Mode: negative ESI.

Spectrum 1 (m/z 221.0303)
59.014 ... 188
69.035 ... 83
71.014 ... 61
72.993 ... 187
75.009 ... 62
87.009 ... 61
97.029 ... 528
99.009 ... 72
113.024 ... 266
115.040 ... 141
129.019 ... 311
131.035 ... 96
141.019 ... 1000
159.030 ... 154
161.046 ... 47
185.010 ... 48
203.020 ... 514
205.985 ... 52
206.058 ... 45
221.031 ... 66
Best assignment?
Ion C7H9O8-, likely [M-H]- of C7H10O8; structure open. (p = 1.00). Energy setting: 27.5.
Fragment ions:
59.014: C2H3O2- (C5H6O6 lost)
69.035: C4H5O- (C3H4O7 lost)
71.014: C3H3O2- (C4H6O6 lost)
72.993: C2HO3- (C5H8O5 lost)
75.009: C2H3O3- (C5H6O5 lost)
87.009: C3H3O3- (C4H6O5 lost)
97.029: C5H5O2- (C2H4O6 lost)
99.009: C4H3O3- (C3H6O5 lost)
113.024: C5H5O3- (C2H4O5 lost)
115.040: C5H7O3- (C2H2O5 lost)
129.019: C5H5O4- (C2H4O4 lost)
131.035: C5H7O4- (C2H2O4 lost)
141.019: C6H5O4- (CH4O4 lost)
159.030: C6H7O5- (CH2O3 lost)
185.010: C7H5O6- (2 H2O lost)
203.020: C7H7O7- (H2O lost)
221.031: C7H9O8- (precursor)

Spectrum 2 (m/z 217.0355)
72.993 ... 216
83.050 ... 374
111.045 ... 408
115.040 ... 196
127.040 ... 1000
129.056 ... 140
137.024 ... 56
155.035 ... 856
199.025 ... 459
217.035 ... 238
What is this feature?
Composition C8H9O7-; not identified further. (p = 1.00). Energy setting: 27.5.
Fragment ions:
72.993: C2HO3- (C6H8O4 lost)
83.050: C5H7O- (C3H2O6 lost)
111.045: C6H7O2- (C2H2O5 lost)
115.040: C5H7O3- (C3H2O4 lost)
127.040: C6H7O3- (C2H2O4 lost)
129.056: C6H9O3- (C2O4 lost)
137.024: C7H5O3- (CH4O4 lost)
155.035: C7H7O4- (CH2O3 lost)
199.025: C8H7O6- (H2O lost)
217.035: C8H9O7- (precursor)

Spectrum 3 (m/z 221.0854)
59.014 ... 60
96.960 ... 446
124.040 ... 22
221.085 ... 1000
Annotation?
Composition C9H17O4S-; not identified further. (p = 0.97). Energy setting: 27.5.
Fragment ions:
59.014: C2H3O2- (C7H14O2S lost)
96.960: HO4S- (C9H16 lost)
221.085: C9H17O4S- (precursor)

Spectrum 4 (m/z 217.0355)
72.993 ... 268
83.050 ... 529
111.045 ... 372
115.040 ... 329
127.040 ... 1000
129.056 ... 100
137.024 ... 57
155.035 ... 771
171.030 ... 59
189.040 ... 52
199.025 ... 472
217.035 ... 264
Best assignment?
Composition C8H9O7-; not identified further. (p = 1.00). Energy setting: 27.5.
Fragment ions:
72.993: C2HO3- (C6H8O4 lost)
83.050: C5H7O- (C3H2O6 lost)
111.045: C6H7O2- (C2H2O5 lost)
115.040: C5H7O3- (C3H2O4 lost)
127.040: C6H7O3- (C2H2O4 lost)
129.056: C6H9O3- (C2O4 lost)
137.024: C7H5O3- (CH4O4 lost)
155.035: C7H7O4- (CH2O3 lost)
171.030: C7H7O5- (CH2O2 lost)
189.040: C7H9O6- (CO lost)
199.025: C8H7O6- (H2O lost)
217.035: C8H9O7- (precursor)

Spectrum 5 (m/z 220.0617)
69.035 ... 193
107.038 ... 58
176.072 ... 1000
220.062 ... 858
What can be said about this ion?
Composition C11H10NO4-; not identified further. (p = 0.97). Energy setting: 27.5.
Fragment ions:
69.035: C4H5O- (C7H5NO3 lost)
176.072: C10H10NO2- (CO2 lost)
220.062: C11H10NO4- (precursor)

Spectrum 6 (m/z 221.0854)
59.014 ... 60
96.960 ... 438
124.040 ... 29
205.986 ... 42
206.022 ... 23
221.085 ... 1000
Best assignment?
Composition C9H17O4S-; not identified further. (p = 0.97). Energy setting: 27.5.
Fragment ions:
59.014: C2H3O2- (C7H14O2S lost)
96.960: HO4S- (C9H16 lost)
221.085: C9H17O4S- (precursor)

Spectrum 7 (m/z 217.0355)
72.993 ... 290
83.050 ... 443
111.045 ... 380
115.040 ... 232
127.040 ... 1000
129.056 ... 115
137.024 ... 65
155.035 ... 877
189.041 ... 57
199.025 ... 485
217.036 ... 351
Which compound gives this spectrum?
Composition C8H9O7-; not identified further. (p = 1.00). Energy setting: 27.5.
Fragment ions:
72.993: C2HO3- (C6H8O4 lost)
83.050: C5H7O- (C3H2O6 lost)
111.045: C6H7O2- (C2H2O5 lost)
115.040: C5H7O3- (C3H2O4 lost)
127.040: C6H7O3- (C2H2O4 lost)
129.056: C6H9O3- (C2O4 lost)
137.024: C7H5O3- (CH4O4 lost)
155.035: C7H7O4- (CH2O3 lost)
189.041: C7H9O6- (CO lost)
199.025: C8H7O6- (H2O lost)
217.036: C8H9O7- (precursor)

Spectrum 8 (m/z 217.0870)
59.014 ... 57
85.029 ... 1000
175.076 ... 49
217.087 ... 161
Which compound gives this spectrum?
Composition C13H13O3-; not identified further. (p = 0.99). Energy setting: 27.5.
Fragment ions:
59.014: C2H3O2- (C11H10O lost)
85.029: C4H5O2- (C9H8O lost)
175.076: C11H11O2- (C2H2O lost)
217.087: C13H13O3- (precursor)

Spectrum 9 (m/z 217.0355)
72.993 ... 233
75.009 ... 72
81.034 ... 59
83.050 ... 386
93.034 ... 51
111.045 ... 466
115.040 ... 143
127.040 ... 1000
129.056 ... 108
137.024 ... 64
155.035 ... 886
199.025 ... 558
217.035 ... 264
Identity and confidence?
Composition C8H9O7-; not identified further. (p = 1.00). Energy setting: 27.5.
Fragment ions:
72.993: C2HO3- (C6H8O4 lost)
75.009: C2H3O3- (C6H6O4 lost)
81.034: C5H5O- (C3H4O6 lost)
83.050: C5H7O- (C3H2O6 lost)
93.034: C6H5O- (C2H4O6 lost)
111.045: C6H7O2- (C2H2O5 lost)
115.040: C5H7O3- (C3H2O4 lost)
127.040: C6H7O3- (C2H2O4 lost)
129.056: C6H9O3- (C2O4 lost)
137.024: C7H5O3- (CH4O4 lost)
155.035: C7H7O4- (CH2O3 lost)
199.025: C8H7O6- (H2O lost)
217.035: C8H9O7- (precursor)

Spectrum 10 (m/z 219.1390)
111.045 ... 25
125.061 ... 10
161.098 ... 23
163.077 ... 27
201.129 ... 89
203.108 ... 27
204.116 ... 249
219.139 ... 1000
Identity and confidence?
Composition C14H19O2-; not identified further. (p = 1.00). Energy setting: 27.5.
Fragment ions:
111.045: C6H7O2- (C8H12 lost)
125.061: C7H9O2- (C7H10 lost)
161.098: C11H13O- (C3H6O lost)
163.077: C10H11O2- (C4H8 lost)
201.129: C14H17O- (H2O lost)
203.108: C13H15O2- (CH4 lost)
204.116: C13H16O2-•
219.139: C14H19O2- (precursor)

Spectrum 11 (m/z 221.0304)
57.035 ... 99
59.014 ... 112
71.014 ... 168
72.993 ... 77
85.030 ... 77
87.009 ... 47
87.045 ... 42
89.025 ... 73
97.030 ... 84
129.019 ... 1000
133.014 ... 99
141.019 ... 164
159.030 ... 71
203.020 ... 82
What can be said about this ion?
Ion C7H9O8-, likely [M-H]- of C7H10O8; structure open. (p = 0.97). Energy setting: 27.5.
Fragment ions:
57.035: C3H5O- (C4H4O7 lost)
59.014: C2H3O2- (C5H6O6 lost)
71.014: C3H3O2- (C4H6O6 lost)
72.993: C2HO3- (C5H8O5 lost)
85.030: C4H5O2- (C3H4O6 lost)
87.009: C3H3O3- (C4H6O5 lost)
87.045: C4H7O2- (C3H2O6 lost)
89.025: C3H5O3- (C4H4O5 lost)
97.030: C5H5O2- (C2H4O6 lost)
129.019: C5H5O4- (C2H4O4 lost)
133.014: C4H5O5- (C3H4O3 lost)
141.019: C6H5O4- (CH4O4 lost)
159.030: C6H7O5- (CH2O3 lost)
203.020: C7H7O7- (H2O lost)
Candidates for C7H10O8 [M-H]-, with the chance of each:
3-Deoxy-lyxo-heptulosaric acid, O=C(O)C1OC(O)(C(=O)O)CC(O)C1O: 4%
2,3,4-trihydroxy-6-oxoheptanedioic acid, O=C(O)C(=O)CC(O)C(O)C(O)C(=O)O: 4%
2,3,4,5-tetrahydroxy-6,7-dioxoheptanoic acid, O=CC(=O)C(O)C(O)C(O)C(O)C(=O)O: 3%
3,4,5-trihydroxyoxane-2,6-dicarboxylic acid, O=C(O)C1OC(C(=O)O)C(O)C(O)C1O: 3%
other: 86%

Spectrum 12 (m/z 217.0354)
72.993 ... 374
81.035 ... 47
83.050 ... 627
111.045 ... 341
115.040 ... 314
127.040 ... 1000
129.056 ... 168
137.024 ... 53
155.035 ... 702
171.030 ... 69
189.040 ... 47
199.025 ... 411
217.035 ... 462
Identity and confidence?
Composition C8H9O7-; not identified further. (p = 1.00). Energy setting: 27.5.
Fragment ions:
72.993: C2HO3- (C6H8O4 lost)
81.035: C5H5O- (C3H4O6 lost)
83.050: C5H7O- (C3H2O6 lost)
111.045: C6H7O2- (C2H2O5 lost)
115.040: C5H7O3- (C3H2O4 lost)
127.040: C6H7O3- (C2H2O4 lost)
129.056: C6H9O3- (C2O4 lost)
137.024: C7H5O3- (CH4O4 lost)
155.035: C7H7O4- (CH2O3 lost)
171.030: C7H7O5- (CH2O2 lost)
189.040: C7H9O6- (CO lost)
199.025: C8H7O6- (H2O lost)
217.035: C8H9O7- (precursor)

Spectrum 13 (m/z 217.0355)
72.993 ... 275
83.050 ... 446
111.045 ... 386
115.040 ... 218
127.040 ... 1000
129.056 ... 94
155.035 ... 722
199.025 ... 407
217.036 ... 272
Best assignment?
Composition C8H9O7-; not identified further. (p = 1.00). Energy setting: 27.5.
Fragment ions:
72.993: C2HO3- (C6H8O4 lost)
83.050: C5H7O- (C3H2O6 lost)
111.045: C6H7O2- (C2H2O5 lost)
115.040: C5H7O3- (C3H2O4 lost)
127.040: C6H7O3- (C2H2O4 lost)
129.056: C6H9O3- (C2O4 lost)
155.035: C7H7O4- (CH2O3 lost)
199.025: C8H7O6- (H2O lost)
217.036: C8H9O7- (precursor)

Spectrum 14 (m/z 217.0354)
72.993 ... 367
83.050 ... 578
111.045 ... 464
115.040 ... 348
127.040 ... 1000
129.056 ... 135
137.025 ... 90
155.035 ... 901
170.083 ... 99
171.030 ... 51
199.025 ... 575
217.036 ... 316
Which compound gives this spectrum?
Composition C8H9O7-; not identified further. (p = 1.00). Energy setting: 27.5.
Fragment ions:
72.993: C2HO3- (C6H8O4 lost)
83.050: C5H7O- (C3H2O6 lost)
111.045: C6H7O2- (C2H2O5 lost)
115.040: C5H7O3- (C3H2O4 lost)
127.040: C6H7O3- (C2H2O4 lost)
129.056: C6H9O3- (C2O4 lost)
137.025: C7H5O3- (CH4O4 lost)
155.035: C7H7O4- (CH2O3 lost)
171.030: C7H7O5- (CH2O2 lost)
199.025: C8H7O6- (H2O lost)
217.036: C8H9O7- (precursor)

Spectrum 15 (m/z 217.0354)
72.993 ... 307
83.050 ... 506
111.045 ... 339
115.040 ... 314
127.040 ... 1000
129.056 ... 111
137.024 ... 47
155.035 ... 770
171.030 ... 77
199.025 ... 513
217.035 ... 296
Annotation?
Composition C8H9O7-; not identified further. (p = 1.00). Energy setting: 27.5.
Fragment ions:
72.993: C2HO3- (C6H8O4 lost)
83.050: C5H7O- (C3H2O6 lost)
111.045: C6H7O2- (C2H2O5 lost)
115.040: C5H7O3- (C3H2O4 lost)
127.040: C6H7O3- (C2H2O4 lost)
129.056: C6H9O3- (C2O4 lost)
137.024: C7H5O3- (CH4O4 lost)
155.035: C7H7O4- (CH2O3 lost)
171.030: C7H7O5- (CH2O2 lost)
199.025: C8H7O6- (H2O lost)
217.035: C8H9O7- (precursor)

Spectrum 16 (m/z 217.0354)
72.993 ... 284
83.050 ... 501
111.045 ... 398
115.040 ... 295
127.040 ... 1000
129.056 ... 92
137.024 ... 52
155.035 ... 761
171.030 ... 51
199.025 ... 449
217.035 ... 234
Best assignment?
Composition C8H9O7-; not identified further. (p = 1.00). Energy setting: 27.5.
Fragment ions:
72.993: C2HO3- (C6H8O4 lost)
83.050: C5H7O- (C3H2O6 lost)
111.045: C6H7O2- (C2H2O5 lost)
115.040: C5H7O3- (C3H2O4 lost)
127.040: C6H7O3- (C2H2O4 lost)
129.056: C6H9O3- (C2O4 lost)
137.024: C7H5O3- (CH4O4 lost)
155.035: C7H7O4- (CH2O3 lost)
171.030: C7H7O5- (CH2O2 lost)
199.025: C8H7O6- (H2O lost)
217.035: C8H9O7- (precursor)

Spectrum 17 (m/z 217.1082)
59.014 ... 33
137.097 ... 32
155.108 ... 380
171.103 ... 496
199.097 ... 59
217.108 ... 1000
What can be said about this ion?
Composition C10H17O5-; not identified further. (p = 1.00). Energy setting: 27.5.
Fragment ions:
59.014: C2H3O2- (C8H14O3 lost)
137.097: C9H13O- (CH4O4 lost)
155.108: C9H15O2- (CH2O3 lost)
171.103: C9H15O3- (CH2O2 lost)
199.097: C10H15O4- (H2O lost)
217.108: C10H17O5- (precursor)

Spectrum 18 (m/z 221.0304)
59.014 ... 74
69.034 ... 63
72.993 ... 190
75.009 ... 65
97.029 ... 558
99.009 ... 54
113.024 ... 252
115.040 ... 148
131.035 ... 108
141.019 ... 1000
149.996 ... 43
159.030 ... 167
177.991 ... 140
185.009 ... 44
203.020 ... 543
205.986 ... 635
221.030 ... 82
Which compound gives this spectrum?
Ion C7H9O8-, likely [M-H]- of C7H10O8; structure open. (p = 1.00). Energy setting: 27.5.
Fragment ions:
59.014: C2H3O2- (C5H6O6 lost)
69.034: C4H5O- (C3H4O7 lost)
72.993: C2HO3- (C5H8O5 lost)
75.009: C2H3O3- (C5H6O5 lost)
97.029: C5H5O2- (C2H4O6 lost)
99.009: C4H3O3- (C3H6O5 lost)
113.024: C5H5O3- (C2H4O5 lost)
115.040: C5H7O3- (C2H2O5 lost)
131.035: C5H7O4- (C2H2O4 lost)
141.019: C6H5O4- (CH4O4 lost)
159.030: C6H7O5- (CH2O3 lost)
185.009: C7H5O6- (2 H2O lost)
203.020: C7H7O7- (H2O lost)
221.030: C7H9O8- (precursor)

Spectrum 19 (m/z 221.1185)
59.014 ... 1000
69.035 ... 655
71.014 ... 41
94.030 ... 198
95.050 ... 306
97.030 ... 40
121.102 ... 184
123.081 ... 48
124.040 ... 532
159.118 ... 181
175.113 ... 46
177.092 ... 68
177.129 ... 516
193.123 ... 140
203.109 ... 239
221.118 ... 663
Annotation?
Composition C13H17O3-; not identified further. (p = 1.00). Energy setting: 27.5.
Fragment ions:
59.014: C2H3O2- (C11H14O lost)
69.035: C4H5O- (C9H12O2 lost)
71.014: C3H3O2- (C10H14O lost)
95.050: C6H7O- (C7H10O2 lost)
97.030: C5H5O2- (C8H12O lost)
121.102: C9H13- (C4H4O3 lost)
123.081: C8H11O- (C5H6O2 lost)
159.118: C12H15- (CH2O3 lost)
175.113: C12H15O- (CH2O2 lost)
177.092: C11H13O2- (C2H4O lost)
177.129: C12H17O- (CO2 lost)
193.123: C12H17O2- (CO lost)
203.109: C13H15O2- (H2O lost)
221.118: C13H17O3- (precursor)

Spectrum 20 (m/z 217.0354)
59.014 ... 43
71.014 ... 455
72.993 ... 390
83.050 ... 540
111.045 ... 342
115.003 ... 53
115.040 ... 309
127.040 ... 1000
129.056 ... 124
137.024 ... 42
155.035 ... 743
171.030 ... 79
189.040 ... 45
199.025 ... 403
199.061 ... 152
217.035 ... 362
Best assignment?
Composition C8H9O7-; not identified further. (p = 1.00). Energy setting: 27.5.
Fragment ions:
59.014: C2H3O2- (C6H6O5 lost)
71.014: C3H3O2- (C5H6O5 lost)
72.993: C2HO3- (C6H8O4 lost)
83.050: C5H7O- (C3H2O6 lost)
111.045: C6H7O2- (C2H2O5 lost)
115.003: C4H3O4- (C4H6O3 lost)
115.040: C5H7O3- (C3H2O4 lost)
127.040: C6H7O3- (C2H2O4 lost)
129.056: C6H9O3- (C2O4 lost)
137.024: C7H5O3- (CH4O4 lost)
155.035: C7H7O4- (CH2O3 lost)
171.030: C7H7O5- (CH2O2 lost)
189.040: C7H9O6- (CO lost)
199.025: C8H7O6- (H2O lost)
217.035: C8H9O7- (precursor)

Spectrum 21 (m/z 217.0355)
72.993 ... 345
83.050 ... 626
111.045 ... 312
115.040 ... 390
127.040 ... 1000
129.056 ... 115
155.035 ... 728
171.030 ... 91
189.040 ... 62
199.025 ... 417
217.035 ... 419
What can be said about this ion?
Composition C8H9O7-; not identified further. (p = 1.00). Energy setting: 27.5.
Fragment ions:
72.993: C2HO3- (C6H8O4 lost)
83.050: C5H7O- (C3H2O6 lost)
111.045: C6H7O2- (C2H2O5 lost)
115.040: C5H7O3- (C3H2O4 lost)
127.040: C6H7O3- (C2H2O4 lost)
129.056: C6H9O3- (C2O4 lost)
155.035: C7H7O4- (CH2O3 lost)
171.030: C7H7O5- (CH2O2 lost)
189.040: C7H9O6- (CO lost)
199.025: C8H7O6- (H2O lost)
217.035: C8H9O7- (precursor)

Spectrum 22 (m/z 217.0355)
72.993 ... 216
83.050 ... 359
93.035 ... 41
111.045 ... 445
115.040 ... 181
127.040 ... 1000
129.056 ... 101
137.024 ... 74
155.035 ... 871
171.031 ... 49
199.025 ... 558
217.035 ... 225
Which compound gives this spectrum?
Composition C8H9O7-; not identified further. (p = 1.00). Energy setting: 27.5.
Fragment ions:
72.993: C2HO3- (C6H8O4 lost)
83.050: C5H7O- (C3H2O6 lost)
93.035: C6H5O- (C2H4O6 lost)
111.045: C6H7O2- (C2H2O5 lost)
115.040: C5H7O3- (C3H2O4 lost)
127.040: C6H7O3- (C2H2O4 lost)
129.056: C6H9O3- (C2O4 lost)
137.024: C7H5O3- (CH4O4 lost)
155.035: C7H7O4- (CH2O3 lost)
171.031: C7H7O5- (CH2O2 lost)
199.025: C8H7O6- (H2O lost)
217.035: C8H9O7- (precursor)

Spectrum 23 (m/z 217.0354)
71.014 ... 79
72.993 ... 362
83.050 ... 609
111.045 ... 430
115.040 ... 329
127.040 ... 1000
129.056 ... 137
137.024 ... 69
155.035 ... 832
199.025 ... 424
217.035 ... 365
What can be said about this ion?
Composition C8H9O7-; not identified further. (p = 1.00). Energy setting: 27.5.
Fragment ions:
71.014: C3H3O2- (C5H6O5 lost)
72.993: C2HO3- (C6H8O4 lost)
83.050: C5H7O- (C3H2O6 lost)
111.045: C6H7O2- (C2H2O5 lost)
115.040: C5H7O3- (C3H2O4 lost)
127.040: C6H7O3- (C2H2O4 lost)
129.056: C6H9O3- (C2O4 lost)
137.024: C7H5O3- (CH4O4 lost)
155.035: C7H7O4- (CH2O3 lost)
199.025: C8H7O6- (H2O lost)
217.035: C8H9O7- (precursor)

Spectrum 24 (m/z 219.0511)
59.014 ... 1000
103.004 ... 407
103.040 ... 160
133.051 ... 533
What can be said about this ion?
Ion C8H11O7-, likely [M-H]- of C8H12O7; structure open. (p = 0.99). Energy setting: 27.5.
Fragment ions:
59.014: C2H3O2- (C6H8O5 lost)
103.004: C3H3O4- (C5H8O3 lost)
103.040: C4H7O3- (C4H4O4 lost)
133.051: C5H9O4- (C3H2O3 lost)

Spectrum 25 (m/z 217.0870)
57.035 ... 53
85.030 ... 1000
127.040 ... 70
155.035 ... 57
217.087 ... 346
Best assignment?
Composition C13H13O3-; not identified further. (p = 0.99). Energy setting: 27.5.
Fragment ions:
57.035: C3H5O- (C10H8O2 lost)
85.030: C4H5O2- (C9H8O lost)
127.040: C6H7O3- (C7H6 lost)
217.087: C13H13O3- (precursor)

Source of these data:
Study organism: Coptis chinensis
MS platform: Q Exactive
Data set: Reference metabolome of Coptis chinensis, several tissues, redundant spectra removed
